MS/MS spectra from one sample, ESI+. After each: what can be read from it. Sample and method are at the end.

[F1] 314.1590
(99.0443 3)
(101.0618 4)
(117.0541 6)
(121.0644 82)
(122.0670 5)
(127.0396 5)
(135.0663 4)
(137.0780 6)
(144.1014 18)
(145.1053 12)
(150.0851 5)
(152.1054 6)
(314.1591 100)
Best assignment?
C15H24NO6+; most likely C15H23NO6 as [M+H]+. No structure assigned. Estimated probability 0.91. Retention 0.3 min.
Assigned peaks: 117.0541 C5H9O3+ | 121.0644 C8H9O+ | 127.0396 C6H7O3+ | 135.0663 C5H11O4+ | 144.1014 C7H14NO2+ | 152.1054 C9H14NO+ | 314.1591 C15H24NO6+ precursor
Possible structures for C15H23NO6 [M+H]+ (probability): CNCCc1ccc(OC2OC(CO)C(O)C(O)C2O)cc1 (in silico), p=0.19 | something else, p=0.81

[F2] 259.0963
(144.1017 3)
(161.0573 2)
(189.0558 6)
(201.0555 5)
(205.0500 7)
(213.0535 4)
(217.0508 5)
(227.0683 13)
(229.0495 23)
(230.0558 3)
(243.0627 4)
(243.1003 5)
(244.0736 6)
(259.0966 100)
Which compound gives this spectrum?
The ion is C15H15O4+. Estimated probability 1.00. Retention 0.4 min.
Assigned peaks: 189.0558 C11H9O3+ (loss of C4H6O) | 201.0555 C12H9O3+ (loss of C3H6O) | 205.0500 C11H9O4+ (loss of C4H6) | 213.0535 C13H9O3+ (loss of C2H6O) | 217.0508 C12H9O4+ (loss of C3H6) | 227.0683 C14H11O3+ (loss of CH4O) | 229.0495 C13H9O4+ (loss of C2H6) | 243.0627 C14H11O4+ (loss of CH4) | 259.0966 C15H15O4+ precursor

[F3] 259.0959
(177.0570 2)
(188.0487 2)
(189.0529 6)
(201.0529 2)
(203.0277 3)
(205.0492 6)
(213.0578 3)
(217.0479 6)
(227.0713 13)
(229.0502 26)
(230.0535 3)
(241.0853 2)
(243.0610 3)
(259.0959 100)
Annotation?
The ion is C15H15O4+. Estimated probability 1.00. Retention 0.4 min.
Assigned peaks: 189.0529 C11H9O3+ (loss of C4H6O) | 201.0529 C12H9O3+ (loss of C3H6O) | 205.0492 C11H9O4+ (loss of C4H6) | 217.0479 C12H9O4+ (loss of C3H6) | 227.0713 C14H11O3+ (loss of CH4O) | 229.0502 C13H9O4+ (loss of C2H6) | 241.0853 C15H13O3+ (loss of H2O) | 259.0959 C15H15O4+ precursor

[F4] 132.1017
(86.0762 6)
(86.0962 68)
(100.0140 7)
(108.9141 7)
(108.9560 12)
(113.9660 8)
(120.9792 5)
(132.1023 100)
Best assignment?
C6H14NO2+; most likely C6H13NO2 as [M+H]+. No structure assigned. Estimated probability 0.98. Retention 0.4 min.
Assigned peaks: 86.0962 C5H12N+ (loss of CH2O2) | 132.1023 C6H14NO2+ precursor
Possible structures for C6H13NO2 [M+H]+ (probability): Isoleucine, CCC(C)C(N)C(=O)O, p=0.18 | Leucine, CC(C)CC(N)C(=O)O, p=0.05 | something else, p=0.77

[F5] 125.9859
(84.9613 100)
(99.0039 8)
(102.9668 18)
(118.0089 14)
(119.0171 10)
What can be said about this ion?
Not annotated. Retention 0.5 min.

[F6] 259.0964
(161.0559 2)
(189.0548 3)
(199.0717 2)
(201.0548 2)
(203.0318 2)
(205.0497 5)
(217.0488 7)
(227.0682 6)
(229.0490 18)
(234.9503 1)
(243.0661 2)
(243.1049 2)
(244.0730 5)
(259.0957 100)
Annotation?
The ion is C15H15O4+. Estimated probability 1.00. Retention 0.5 min.
Assigned peaks: 189.0548 C11H9O3+ (loss of C4H6O) | 201.0548 C12H9O3+ (loss of C3H6O) | 203.0318 C11H7O4+ (loss of C4H8) | 205.0497 C11H9O4+ (loss of C4H6) | 217.0488 C12H9O4+ (loss of C3H6) | 227.0682 C14H11O3+ (loss of CH4O) | 229.0490 C13H9O4+ (loss of C2H6) | 243.0661 C14H11O4+ (loss of CH4) | 259.0957 C15H15O4+ precursor

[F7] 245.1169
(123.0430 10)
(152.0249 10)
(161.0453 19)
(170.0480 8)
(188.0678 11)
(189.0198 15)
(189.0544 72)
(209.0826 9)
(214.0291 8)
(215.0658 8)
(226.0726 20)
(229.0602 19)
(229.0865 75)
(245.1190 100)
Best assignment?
C15H17O3+; most likely C15H16O3 as [M+H]+. No structure assigned. Estimated probability 0.90. Retention 0.7 min.
Assigned peaks: 123.0430 C7H7O2+ | 189.0544 C11H9O3+ (loss of C4H8) | 229.0865 C14H13O3+ (loss of CH4) | 245.1190 C15H17O3+ precursor
Possible structures for C15H16O3 [M+H]+ (probability): Osthole, COc1ccc2ccc(=O)oc2c1CC=C(C)C, p=0.34 | something else, p=0.66

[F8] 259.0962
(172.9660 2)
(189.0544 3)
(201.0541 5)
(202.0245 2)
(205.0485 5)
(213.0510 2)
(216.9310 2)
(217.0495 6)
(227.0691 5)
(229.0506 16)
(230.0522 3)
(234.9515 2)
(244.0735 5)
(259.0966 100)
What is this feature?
The ion is C15H15O4+. May be an in-source fragment. Estimated probability 1.00. Retention 1.1 min.
Assigned peaks: 189.0544 C11H9O3+ (loss of C4H6O) | 201.0541 C12H9O3+ (loss of C3H6O) | 205.0485 C11H9O4+ (loss of C4H6) | 217.0495 C12H9O4+ (loss of C3H6) | 227.0691 C14H11O3+ (loss of CH4O) | 229.0506 C13H9O4+ (loss of C2H6) | 259.0966 C15H15O4+ precursor

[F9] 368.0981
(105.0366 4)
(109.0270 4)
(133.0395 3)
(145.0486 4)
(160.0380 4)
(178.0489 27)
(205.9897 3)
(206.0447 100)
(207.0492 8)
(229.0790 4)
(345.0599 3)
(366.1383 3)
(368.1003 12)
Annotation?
C16H18NO9+; most likely C16H17NO9 as [M+H]+. No structure assigned. Estimated probability 0.93. Retention 1.2 min.
Assigned peaks: 109.0270 C6H5O2+ | 160.0380 C9H6NO2+ | 178.0489 C9H8NO3+ | 206.0447 C10H8NO4+ | 368.1003 C16H18NO9+ precursor
Possible structures for C16H17NO9 [M+H]+ (probability): Xanthurenate-8-O-glucoside, O=C(O)c1cc(O)c2cccc(OC3OC(CO)C(O)C(O)C3O)c2n1, p=0.15 | something else, p=0.85

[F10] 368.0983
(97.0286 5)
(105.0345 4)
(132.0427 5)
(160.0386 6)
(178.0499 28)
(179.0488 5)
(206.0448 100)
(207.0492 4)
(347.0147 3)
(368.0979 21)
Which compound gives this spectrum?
C16H18NO9+; most likely C16H17NO9 as [M+H]+. No structure assigned. Estimated probability 0.94. Retention 1.2 min.
Assigned peaks: 97.0286 C5H5O2+ | 105.0345 C7H5O+ | 160.0386 C9H6NO2+ | 178.0499 C9H8NO3+ | 179.0488 C13H7O+ | 206.0448 C10H8NO4+ | 368.0979 C16H18NO9+ precursor
Possible structures for C16H17NO9 [M+H]+ (probability): Xanthurenate-8-O-glucoside, O=C(O)c1cc(O)c2cccc(OC3OC(CO)C(O)C(O)C3O)c2n1, p=0.18 | O=C(O)c1cc(OC2OC(CO)C(O)C(O)C2O)c2cccc(O)c2n1, p=0.03 | something else, p=0.79

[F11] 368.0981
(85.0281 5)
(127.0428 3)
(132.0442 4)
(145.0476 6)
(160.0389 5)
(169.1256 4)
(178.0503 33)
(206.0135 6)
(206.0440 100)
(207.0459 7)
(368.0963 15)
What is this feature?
C16H18NO9+; most likely C16H17NO9 as [M+H]+. No structure assigned. Estimated probability 0.96. Retention 1.2 min.
Assigned peaks: 85.0281 C4H5O2+ | 160.0389 C9H6NO2+ | 178.0503 C9H8NO3+ | 206.0440 C10H8NO4+ | 368.0963 C16H18NO9+ precursor
Possible structures for C16H17NO9 [M+H]+ (probability): Xanthurenate-8-O-glucoside, O=C(O)c1cc(O)c2cccc(OC3OC(CO)C(O)C(O)C3O)c2n1, p=0.19 | O=C(O)c1cc(OC2OC(CO)C(O)C(O)C2O)c2cccc(O)c2n1, p=0.03 | something else, p=0.78

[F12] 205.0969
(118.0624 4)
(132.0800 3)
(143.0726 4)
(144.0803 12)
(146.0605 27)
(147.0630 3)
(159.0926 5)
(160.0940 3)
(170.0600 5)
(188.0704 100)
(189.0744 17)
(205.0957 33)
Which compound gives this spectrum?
The ion is C11H13N2O2+. Estimated probability 1.00. Retention 1.3 min.
Assigned peaks: 144.0803 C10H10N+ (loss of CH3NO2) | 146.0605 C9H8NO+ (loss of C2H5NO) | 159.0926 C10H11N2+ (loss of CH2O2) | 170.0600 C11H8NO+ (loss of H2O + NH3) | 188.0704 C11H10NO2+ (loss of NH3) | 205.0957 C11H13N2O2+ precursor

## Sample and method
Organism or sample type: Citrus sinensis
MS platform: maXis 4G
Preparation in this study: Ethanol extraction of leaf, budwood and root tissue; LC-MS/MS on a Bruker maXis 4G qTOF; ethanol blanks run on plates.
This injection: genotype: rootstock Swingle; strain: Valencia scion; setting: orchard grove; extract: ethanol; health: Sick; material: Leaf; disease rating: 5
Study: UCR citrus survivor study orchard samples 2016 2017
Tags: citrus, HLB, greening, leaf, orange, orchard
